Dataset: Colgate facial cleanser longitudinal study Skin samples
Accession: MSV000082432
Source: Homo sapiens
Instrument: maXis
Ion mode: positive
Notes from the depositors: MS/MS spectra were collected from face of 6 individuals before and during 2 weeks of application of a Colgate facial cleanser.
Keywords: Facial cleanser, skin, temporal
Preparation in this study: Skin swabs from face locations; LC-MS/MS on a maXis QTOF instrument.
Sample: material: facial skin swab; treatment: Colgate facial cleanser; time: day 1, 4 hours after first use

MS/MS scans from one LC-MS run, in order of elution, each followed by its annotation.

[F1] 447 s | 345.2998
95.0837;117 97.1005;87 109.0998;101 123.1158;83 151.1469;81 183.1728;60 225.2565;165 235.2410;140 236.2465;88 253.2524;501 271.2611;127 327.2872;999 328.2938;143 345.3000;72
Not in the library, but it fragments like Ceratodictyol (CCCCCCCCCCC(O)C=CCCCOCC(O)CO) offset by +14.0157 = +CH2. So [M+H]+ of C20H40O4. The link is tentative.
Peaks:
97.1005 C7H13+
109.0998 C8H13+
123.1158 C9H15+
151.1469 C11H19+
235.2410 C17H31+
253.2524 C17H33O+ loss of C3H8O3
271.2611 C17H35O2+ loss of C3H6O2
327.2872 C20H39O3+ loss of H2O
345.3000 C20H41O4+ (precursor)

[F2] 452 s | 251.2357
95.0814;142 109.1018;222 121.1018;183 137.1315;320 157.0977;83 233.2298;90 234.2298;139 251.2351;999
The ion is C17H31O+. Estimated probability 0.96.
Candidates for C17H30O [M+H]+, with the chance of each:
CC1CCCC(C2CC3CC2C(C)C3(C)C)C1O, p=20%
CC1CCCCC1(O)C1CC2CCC1(C)C2(C)C, p=8%
CC1CCCC(C2CC3CCC2(C)C3(C)C)C1O, p=6%
CC1CC(C2CC3CCC2(C)C3(C)C)CCC1O, p=4%
none of these, p=62%
Peaks:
109.1018 C8H13+
121.1018 C9H13+
137.1315 C10H17+
251.2351 C17H31O+ (precursor)

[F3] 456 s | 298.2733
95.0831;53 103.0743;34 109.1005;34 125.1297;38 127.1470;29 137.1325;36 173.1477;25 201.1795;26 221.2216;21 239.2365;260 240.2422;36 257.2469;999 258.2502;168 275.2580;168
The ion is C18H36NO2+. Estimated probability 0.95.
Peaks:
239.2365 C16H31O+ loss of C2H5NO
257.2469 C16H33O2+ loss of C2H3N

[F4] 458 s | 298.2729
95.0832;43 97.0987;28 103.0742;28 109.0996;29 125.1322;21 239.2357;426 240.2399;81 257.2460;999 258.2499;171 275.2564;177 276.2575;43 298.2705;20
The ion is C18H36NO2+. Estimated probability 0.95.
Peaks:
239.2357 C16H31O+ loss of C2H5NO
257.2460 C16H33O2+ loss of C2H3N
298.2705 C18H36NO2+ (precursor)

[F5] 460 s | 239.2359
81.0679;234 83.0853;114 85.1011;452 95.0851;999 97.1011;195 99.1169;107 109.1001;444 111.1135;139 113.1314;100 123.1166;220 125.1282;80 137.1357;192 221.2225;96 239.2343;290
The ion is C16H31O+. Class: Fatty Acyls. Estimated probability 1.00.
Peaks:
83.0853 C6H11+
85.1011 C6H13+
95.0851 C7H11+
97.1011 C7H13+
99.1169 C7H15+
109.1001 C8H13+
113.1314 C8H17+
123.1166 C9H15+
239.2343 C16H31O+ (precursor)

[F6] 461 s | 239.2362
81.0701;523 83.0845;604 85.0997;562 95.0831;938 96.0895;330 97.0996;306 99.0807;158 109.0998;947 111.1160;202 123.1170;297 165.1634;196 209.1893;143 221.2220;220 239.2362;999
The ion is C16H31O+. Estimated probability 1.00.
Peaks:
81.0701 C6H9+
83.0845 C6H11+
85.0997 C6H13+
99.0807 C6H11O+
109.0998 C8H13+
111.1160 C8H15+
123.1170 C9H15+
165.1634 C12H21+ loss of C4H10O
209.1893 C14H25O+ loss of C2H6
239.2362 C16H31O+ (precursor)

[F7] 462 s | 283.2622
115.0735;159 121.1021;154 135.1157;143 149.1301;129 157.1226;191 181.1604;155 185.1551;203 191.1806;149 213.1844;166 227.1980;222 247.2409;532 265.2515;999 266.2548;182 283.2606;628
The ion is C18H35O2+. Estimated probability 1.00.
Peaks:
121.1021 C9H13+
135.1157 C10H15+
157.1226 C9H17O2+
213.1844 C13H25O2+ loss of C5H10
247.2409 C18H31+ loss of 2 H2O
265.2515 C18H33O+ loss of H2O
283.2606 C18H35O2+ (precursor)

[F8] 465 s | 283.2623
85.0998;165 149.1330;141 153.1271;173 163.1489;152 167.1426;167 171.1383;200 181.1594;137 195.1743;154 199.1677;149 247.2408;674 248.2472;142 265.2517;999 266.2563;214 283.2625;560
The ion is C18H35O2+. Estimated probability 1.00.
Peaks:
85.0998 C6H13+
149.1330 C11H17+
153.1271 C10H17O+
167.1426 C11H19O+
171.1383 C10H19O2+
181.1594 C12H21O+
195.1743 C13H23O+ loss of C5H12O
199.1677 C12H23O2+ loss of C6H12
247.2408 C18H31+ loss of 2 H2O
265.2517 C18H33O+ loss of H2O
283.2625 C18H35O2+ (precursor)
